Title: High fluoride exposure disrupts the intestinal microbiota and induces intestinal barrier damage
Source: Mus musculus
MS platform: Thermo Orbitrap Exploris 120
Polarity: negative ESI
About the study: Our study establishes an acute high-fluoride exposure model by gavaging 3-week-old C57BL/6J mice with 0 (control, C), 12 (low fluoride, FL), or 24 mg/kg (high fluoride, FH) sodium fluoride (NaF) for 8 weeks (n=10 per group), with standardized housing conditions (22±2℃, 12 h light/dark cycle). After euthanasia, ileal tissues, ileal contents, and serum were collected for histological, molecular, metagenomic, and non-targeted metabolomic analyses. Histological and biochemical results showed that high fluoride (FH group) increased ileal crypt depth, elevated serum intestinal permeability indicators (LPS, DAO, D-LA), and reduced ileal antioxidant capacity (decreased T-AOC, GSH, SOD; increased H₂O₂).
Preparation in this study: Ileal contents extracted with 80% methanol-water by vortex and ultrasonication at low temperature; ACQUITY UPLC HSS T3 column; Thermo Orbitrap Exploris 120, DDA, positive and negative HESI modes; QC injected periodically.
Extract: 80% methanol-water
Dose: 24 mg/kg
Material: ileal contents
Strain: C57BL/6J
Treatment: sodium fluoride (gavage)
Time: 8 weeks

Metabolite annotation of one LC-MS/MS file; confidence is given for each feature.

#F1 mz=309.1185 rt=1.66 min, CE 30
1) 59.014 : 48 "C2H3O2-"
2) 71.014 : 25 "C3H3O2-"
3) 89.024 : 72 "C3H5O3-"
4) 101.024 : 40 "C4H5O3-"
5) 113.024 : 26 "C5H5O3- (C7H16O6 lost)"
6) 119.035 : 47 "C4H7O4- (C8H14O5 lost)"
7) 146.939 : 23
8) 162.839 : 13
9) 174.879 : 15
10) 218.868 : 25
11) 230.167 : 8
12) 236.879 : 9
13) 309.118 : 100 "precursor"
Interpretation: Composition C12H21O9-; not identified further.

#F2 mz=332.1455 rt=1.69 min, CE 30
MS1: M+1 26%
1) 69.050 : 7
2) 89.024 : 27 "C3H5O3-"
3) 90.027 : 7
4) 104.035 : 12 "C3H6NO3-"
5) 113.036 : 9 "C4H5N2O2-"
6) 139.088 : 25 "C7H11N2O- (C6H11NO6 lost)"
7) 205.097 : 7 "C11H13N2O2- (C2H9NO5 lost)"
8) 223.108 : 7 "C11H15N2O3- (C2H7NO4 lost)"
9) 226.204 : 6
10) 227.105 : 8
11) 235.108 : 12 "C12H15N2O3- (CH7NO4 lost)"
12) 240.134 : 10
13) 252.135 : 9 "C12H18N3O3- (CH4O4 lost)"
14) 253.118 : 12 "C12H17N2O4- (CH5NO3 lost)"
15) 267.098 : 36 "C12H15N2O5- (CH7NO2 lost)"
16) 284.123 : 10
17) 297.108 : 100 "C13H17N2O6- (H2O + NH3 lost)"
18) 314.135 : 43 "C13H20N3O6- (H2O lost)"
Interpretation: Likely formula C13H23N3O7 ([M-H]-, ion C13H22N3O7-). Class: Polypeptides.
Structure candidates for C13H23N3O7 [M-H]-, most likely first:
Asp-Leu-Ser, CC(C)CC(NC(=O)C(N)CC(=O)O)C(=O)NC(CO)C(=O)O: 0.21
Asp-Ile-Ser, CCC(C)C(NC(=O)C(N)CC(=O)O)C(=O)NC(CO)C(=O)O: 0.11
not listed: 0.68

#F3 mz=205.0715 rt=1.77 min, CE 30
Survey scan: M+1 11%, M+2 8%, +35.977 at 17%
1) 59.014 : 3
2) 69.035 : 39 "C4H5O- (C4H8O5 lost)"
3) 87.045 : 8 "C4H7O2- (C4H6O4 lost)"
4) 91.040 : 6 "C3H7O3- (C5H6O3 lost)"
5) 113.024 : 100 "C5H5O3- (C3H8O3 lost)"
6) 116.056 : 2
7) 131.035 : 44 "C5H7O4- (C3H6O2 lost)"
8) 205.071 : 5 "precursor"
Interpretation: Composition C8H13O6-; not identified further.

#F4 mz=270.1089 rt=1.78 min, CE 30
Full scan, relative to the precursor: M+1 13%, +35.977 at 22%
1) 61.988 : 3
2) 83.025 : 6 "C3H3N2O- (C8H13NO4 lost)"
3) 110.025 : 5 "C5H4NO2- (C6H12N2O3 lost)"
4) 115.088 : 6 "C5H11N2O- (C6H5NO4 lost)"
5) 116.071 : 19 "C5H10NO2- (C6H6N2O3 lost)"
6) 124.077 : 4 "C7H10NO- (C4H6N2O4 lost)"
7) 138.825 : 3
8) 154.014 : 15 "C6H4NO4- (C5H12N2O lost)"
9) 155.082 : 9 "C7H11N2O2- (C4H5NO3 lost)"
10) 165.104 : 3
11) 169.134 : 8
12) 209.093 : 12 "C10H13N2O3- (CH3NO2 lost)"
13) 213.124 : 4
14) 226.155 : 5
15) 253.048 : 4
16) 253.083 : 100 "C11H13N2O5- (NH3 lost)"
17) 253.109 : 3
18) 270.109 : 9 "precursor"
Interpretation: Tentative composition C11H16N3O5-.

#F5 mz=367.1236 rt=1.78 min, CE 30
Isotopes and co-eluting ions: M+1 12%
1) 59.014 : 19 "C2H3O2-"
2) 71.014 : 5 "C3H3O2-"
3) 75.008 : 8 "C2H3O3-"
4) 85.030 : 7 "C4H5O2-"
5) 113.025 : 26 "C5H5O3-"
6) 117.055 : 26 "C5H9O3-"
7) 117.963 : 4
8) 249.061 : 100 "C9H13O8- (C5H10O3 lost)"
9) 253.967 : 8
10) 267.072 : 12 "C9H15O9- (C5H8O2 lost)"
11) 309.083 : 16 "C11H17O10- (C3H6O lost)"
12) 349.112 : 7
13) 367.124 : 72 "precursor"
Interpretation: Composition C14H23O11-; not identified further.

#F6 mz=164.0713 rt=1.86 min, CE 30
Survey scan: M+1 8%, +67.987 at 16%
1) 72.009 : 24 "C2H2NO2- (C7H8 lost)"
2) 91.055 : 3
3) 147.045 : 87 "C9H7O2- (NH3 lost)"
4) 164.071 : 100 "precursor"
Interpretation: Phenylalanine, NC(Cc1ccccc1)C(=O)O; C9H11NO2, [M-H]-. No standard was run. Class: Carboxylic acids and derivatives.
Structure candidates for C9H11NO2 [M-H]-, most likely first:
Phenylalanine, NC(Cc1ccccc1)C(=O)O: 0.97
not listed: 0.03

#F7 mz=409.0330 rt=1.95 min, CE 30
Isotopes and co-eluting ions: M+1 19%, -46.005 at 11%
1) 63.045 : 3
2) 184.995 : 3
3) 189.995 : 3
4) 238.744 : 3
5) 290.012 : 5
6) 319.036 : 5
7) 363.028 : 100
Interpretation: Unassigned.

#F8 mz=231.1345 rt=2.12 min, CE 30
1) 80.965 : 5
2) 129.936 : 5
3) 130.087 : 26 "C6H12NO2- (C4H7NO2 lost)"
4) 141.936 : 14
5) 143.119 : 15 "C7H15N2O- (C3H4O3 lost)"
6) 143.915 : 17
7) 143.952 : 9
8) 157.931 : 16
9) 175.942 : 6
10) 186.934 : 9
11) 187.108 : 100 "C8H15N2O3- (C2H4O lost)"
12) 231.135 : 22 "precursor"
Interpretation: Likely formula C10H20N2O4 ([M-H]-, ion C10H19N2O4-). Class: Carboxylic acids and derivatives.
Structure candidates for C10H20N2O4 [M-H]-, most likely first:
Threonylleucine, CC(C)CC(NC(=O)C(N)C(C)O)C(=O)O: 0.24
Thr-Ile, CCC(C)C(NC(=O)C(N)C(C)O)C(=O)O: 0.13
not listed: 0.63

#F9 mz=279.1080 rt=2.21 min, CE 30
1) 59.014 : 47 "C2H3O2-"
2) 71.014 : 30 "C3H3O2-"
3) 80.965 : 15
4) 89.024 : 98 "C3H5O3- (C8H14O5 lost)"
5) 99.045 : 26 "C5H7O2- (C6H12O6 lost)"
6) 101.025 : 30 "C4H5O3- (C7H14O5 lost)"
7) 113.025 : 25 "C5H5O3- (C6H14O5 lost)"
8) 117.056 : 19 "C5H9O3- (C6H10O5 lost)"
9) 119.035 : 53 "C4H7O4- (C7H12O4 lost)"
10) 164.058 : 19
11) 252.908 : 12
12) 279.108 : 100 "precursor"
Interpretation: Composition C11H19O8-; not identified further.

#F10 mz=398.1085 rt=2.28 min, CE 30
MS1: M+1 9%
1) 71.014 : 22 "C3H3O2-"
2) 87.009 : 86 "C3H3O3-"
3) 148.040 : 44 "C8H6NO2-"
4) 174.056 : 84 "C10H8NO2-"
5) 218.046 : 33 "C11H8NO4- (C6H12O6 lost)"
6) 249.061 : 99 "C9H13O8- (C8H7NO2 lost)"
7) 274.018 : 21
8) 398.110 : 100 "precursor"
Interpretation: Likely formula C17H21NO10 ([M-H]-, ion C17H20NO10-).

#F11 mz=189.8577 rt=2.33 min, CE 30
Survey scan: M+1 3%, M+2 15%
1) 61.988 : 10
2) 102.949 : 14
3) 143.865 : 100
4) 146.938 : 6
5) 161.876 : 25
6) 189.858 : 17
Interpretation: Not annotated.

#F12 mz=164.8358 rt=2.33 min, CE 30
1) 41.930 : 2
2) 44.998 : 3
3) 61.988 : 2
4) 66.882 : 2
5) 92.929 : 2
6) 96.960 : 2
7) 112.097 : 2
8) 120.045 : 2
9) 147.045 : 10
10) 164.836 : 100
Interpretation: No annotation.

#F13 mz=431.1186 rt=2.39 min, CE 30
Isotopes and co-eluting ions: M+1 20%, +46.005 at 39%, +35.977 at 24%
1) 93.035 : 4
2) 137.024 : 100 "C7H5O3-"
3) 299.075 : 3
4) 431.118 : 13 "precursor"
Interpretation: Likely formula C18H24O12 ([M-H]-, ion C18H23O12-).
Structure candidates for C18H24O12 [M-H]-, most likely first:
O=C(O)c1ccc(OC2OC(CO)C(O)C(O)C2OC2OCC(O)(CO)C2O)cc1 (in silico): 0.15
O=C(O)c1ccc(OC2OC(COC3OCC(O)(CO)C3O)C(O)C(O)C2O)cc1: 0.06
Apiosylglucosyl 4-hydroxybenzoate, O=C(OC1OC(COC2OCC(O)(CO)C2O)C(O)C(O)C1O)c1ccc(O)cc1: 0.05
O=C(OC1OC(CO)C(O)C(O)C1OC1OCC(O)(CO)C1O)c1ccc(O)cc1 (in silico): 0.03
not listed: 0.71

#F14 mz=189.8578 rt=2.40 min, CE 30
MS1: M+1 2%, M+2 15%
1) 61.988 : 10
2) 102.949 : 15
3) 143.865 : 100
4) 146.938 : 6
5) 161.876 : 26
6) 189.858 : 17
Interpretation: No confident match or formula.

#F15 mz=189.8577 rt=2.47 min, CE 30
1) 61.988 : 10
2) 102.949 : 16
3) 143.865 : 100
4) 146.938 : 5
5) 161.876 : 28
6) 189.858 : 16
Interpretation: Unknown.

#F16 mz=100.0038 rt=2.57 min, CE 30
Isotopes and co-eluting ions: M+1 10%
1) 57.034 : 16
2) 59.014 : 12
3) 72.993 : 100 "C2HO3- (HCN lost)"
4) 73.029 : 33
5) 100.004 : 19 "precursor"
Interpretation: Likely formula C3H3NO3 ([M-H]-, ion C3H2NO3-).
Structure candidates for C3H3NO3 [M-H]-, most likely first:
2-cyano-2-hydroxyacetic acid, N#CC(O)C(=O)O (in silico): 0.15
[C-]#[N+]C(O)C(=O)O (in silico): 0.05
not listed: 0.80

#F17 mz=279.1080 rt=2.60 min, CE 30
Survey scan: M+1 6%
1) 56.918 : 9
2) 59.014 : 57 "C2H3O2-"
3) 71.014 : 27 "C3H3O2-"
4) 89.024 : 100 "C3H5O3- (C8H14O5 lost)"
5) 99.045 : 39 "C5H7O2- (C6H12O6 lost)"
6) 101.024 : 34 "C4H5O3- (C7H14O5 lost)"
7) 113.024 : 18 "C5H5O3- (C6H14O5 lost)"
8) 117.056 : 11 "C5H9O3- (C6H10O5 lost)"
9) 119.035 : 46 "C4H7O4- (C7H12O4 lost)"
10) 135.848 : 8
11) 279.106 : 23 "precursor"
Interpretation: Likely formula C11H20O8 ([M-H]-, ion C11H19O8-).

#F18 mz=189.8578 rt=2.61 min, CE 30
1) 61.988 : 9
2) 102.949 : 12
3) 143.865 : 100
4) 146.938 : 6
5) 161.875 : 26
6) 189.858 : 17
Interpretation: Unassigned.

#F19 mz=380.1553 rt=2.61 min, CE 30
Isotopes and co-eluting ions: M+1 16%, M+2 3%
1) 59.014 : 1 "C2H3O2-"
2) 64.969 : 1
3) 71.014 : 8 "C3H3O2-"
4) 89.024 : 3 "C3H5O3-"
5) 119.035 : 2 "C4H7O4-"
6) 146.082 : 27 "C6H12NO3-"
7) 200.092 : 2 "C9H14NO4- (C6H12O6 lost)"
8) 308.134 : 15 "C12H22NO8- (C3H4O2 lost)"
9) 362.145 : 3 "C15H24NO9- (H2O lost)"
10) 380.155 : 100 "precursor"
Interpretation: Composition C15H26NO10-; not identified further.

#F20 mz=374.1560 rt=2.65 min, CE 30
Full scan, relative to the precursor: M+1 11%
1) 99.892 : 8
2) 128.035 : 25 "C5H6NO3-"
3) 146.046 : 36 "C5H8NO4-"
4) 180.103 : 18 "C10H14NO2- (C5H10N2O6 lost)"
5) 180.916 : 8
6) 210.076 : 11
7) 227.104 : 29 "C10H15N2O4- (C5H9NO4 lost)"
8) 259.130 : 11 "C11H19N2O5- (C4H5NO3 lost)"
9) 295.128 : 20
10) 339.118 : 100 "C15H19N2O7- (H2O + NH3 lost)"
11) 356.146 : 26 "C15H22N3O7- (H2O lost)"
12) 374.153 : 11 "precursor"
Interpretation: Composition C15H24N3O8-; not identified further. Class: Polypeptides.

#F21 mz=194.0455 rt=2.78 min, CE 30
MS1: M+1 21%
1) 43.996 : 3
2) 61.056 : 3
3) 74.024 : 13 "C2H4NO2- (C7H4O2 lost)"
4) 93.035 : 43 "C6H5O- (C3H3NO3 lost)"
5) 96.960 : 16
6) 98.956 : 3
7) 100.004 : 100 "C3H2NO3- (C6H6O lost)"
8) 112.937 : 9
9) 114.933 : 11
10) 150.056 : 13 "C8H8NO2- (CO2 lost)"
11) 158.846 : 20
12) 194.045 : 8 "precursor"
Interpretation: Composition C9H8NO4-; not identified further. Class: Carboxylic acids and derivatives.

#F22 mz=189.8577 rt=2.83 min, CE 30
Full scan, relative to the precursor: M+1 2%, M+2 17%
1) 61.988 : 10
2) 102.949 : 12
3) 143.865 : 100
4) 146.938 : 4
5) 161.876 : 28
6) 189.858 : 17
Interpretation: No annotation.

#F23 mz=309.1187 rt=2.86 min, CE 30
1) 57.045 : 14
2) 59.014 : 46 "C2H3O2-"
3) 71.014 : 32 "C3H3O2-"
4) 79.957 : 18
5) 80.965 : 18
6) 89.024 : 88 "C3H5O3-"
7) 101.024 : 35 "C4H5O3-"
8) 119.035 : 42 "C4H7O4- (C8H14O5 lost)"
9) 218.866 : 16
10) 292.786 : 14
11) 309.119 : 100 "precursor"
Interpretation: Composition C12H21O9-; not identified further.

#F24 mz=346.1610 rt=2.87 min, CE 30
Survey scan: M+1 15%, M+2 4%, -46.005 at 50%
1) 62.948 : 4
2) 113.036 : 23 "C4H5N2O2-"
3) 118.051 : 7 "C4H8NO3-"
4) 131.046 : 6 "C4H7N2O3-"
5) 179.118 : 7 "C10H15N2O- (C4H9NO6 lost)"
6) 205.097 : 11 "C11H13N2O2- (C3H11NO5 lost)"
7) 222.126 : 8
8) 223.109 : 16 "C11H15N2O3- (C3H9NO4 lost)"
9) 227.102 : 15
10) 240.135 : 18 "C11H18N3O3- (C3H6O4 lost)"
11) 267.098 : 100 "C12H15N2O5- (C2H9NO2 lost)"
12) 284.124 : 35 "C12H18N3O5- (C2H6O2 lost)"
13) 300.035 : 6
14) 311.123 : 29
15) 328.149 : 22
Interpretation: Composition C14H24N3O7-; not identified further. Class: Polypeptides.

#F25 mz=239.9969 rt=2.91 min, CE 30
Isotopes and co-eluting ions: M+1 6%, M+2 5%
1) 58.991 : 4
2) 79.957 : 17
3) 80.965 : 5 "HO3S- (C9H5NO2 lost)"
4) 81.953 : 4
5) 101.001 : 4
6) 160.040 : 100 "C9H6NO2- (SO3 lost)"
7) 239.997 : 74 "precursor"
Interpretation: Likely formula C9H7NO5S ([M-H]-, ion C9H6NO5S-).
Structure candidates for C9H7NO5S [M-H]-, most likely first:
(8-hydroxyquinolin-5-yl) hydrogen sulfate, O=S(=O)(O)Oc1ccc(O)c2ncccc12: 0.15
2,8-Quinolinediol 2-sulfate, O=S(=O)(O)Oc1ccc2cccc(O)c2n1: 0.05
not listed: 0.80

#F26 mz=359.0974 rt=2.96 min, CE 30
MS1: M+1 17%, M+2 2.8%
1) 138.032 : 10 "C7H6O3-•"
2) 153.055 : 23 "C8H9O3-"
3) 182.022 : 11 "C8H6O5-•"
4) 197.045 : 100 "C9H9O5- (C6H10O5 lost)"
5) 210.076 : 3
Interpretation: Likely formula C15H20O10 ([M-H]-, ion C15H19O10-).
Structure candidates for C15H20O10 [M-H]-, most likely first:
Glucosyringic acid, COc1cc(C(=O)O)cc(OC)c1OC1OC(CO)C(O)C(O)C1O: 0.19
not listed: 0.81

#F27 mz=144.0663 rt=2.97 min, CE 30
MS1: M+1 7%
1) 56.963 : 3
2) 100.077 : 25 "C5H10NO- (CO2 lost)"
3) 100.953 : 6
4) 102.056 : 3 "C4H8NO2- (C2H2O lost)"
5) 144.066 : 100 "precursor"
Interpretation: Likely formula C6H11NO3 ([M-H]-, ion C6H10NO3-).

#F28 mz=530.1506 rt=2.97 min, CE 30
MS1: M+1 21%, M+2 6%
1) 162.056 : 11 "C9H8NO2-"
2) 172.040 : 5 "C10H6NO2-"
3) 188.035 : 3
4) 206.045 : 100 "C10H8NO4-"
5) 228.046 : 3
6) 530.148 : 10 "precursor"
Interpretation: Composition C22H28NO14-; not identified further.

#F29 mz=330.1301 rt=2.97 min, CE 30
1) 74.025 : 7 "C2H4NO2-"
2) 88.040 : 36 "C3H6NO2-"
3) 109.017 : 17 "C5H3NO2-•"
4) 112.041 : 11 "C5H6NO2-"
5) 115.051 : 39 "C4H7N2O2-"
6) 116.072 : 6 "C5H10NO2-"
7) 128.035 : 28 "C5H6NO3-"
8) 128.071 : 12 "C6H10NO2-"
9) 145.061 : 12 "C5H9N2O3- (C8H11NO4 lost)"
10) 146.046 : 6 "C5H8NO4- (C8H12N2O3 lost)"
11) 196.060 : 48 "C9H10NO4- (C4H10N2O3 lost)"
12) 197.129 : 37 "C10H17N2O2- (C3H3NO5 lost)"
13) 201.124 : 36 "C9H17N2O3- (C4H3NO4 lost)"
14) 223.109 : 100 "C11H15N2O3- (C2H5NO4 lost)"
15) 241.118 : 39 "C11H17N2O4- (C2H3NO3 lost)"
16) 268.166 : 15
17) 286.176 : 9
18) 312.157 : 49
Interpretation: Composition C13H20N3O7-; not identified further. Class: Carboxylic acids and derivatives.
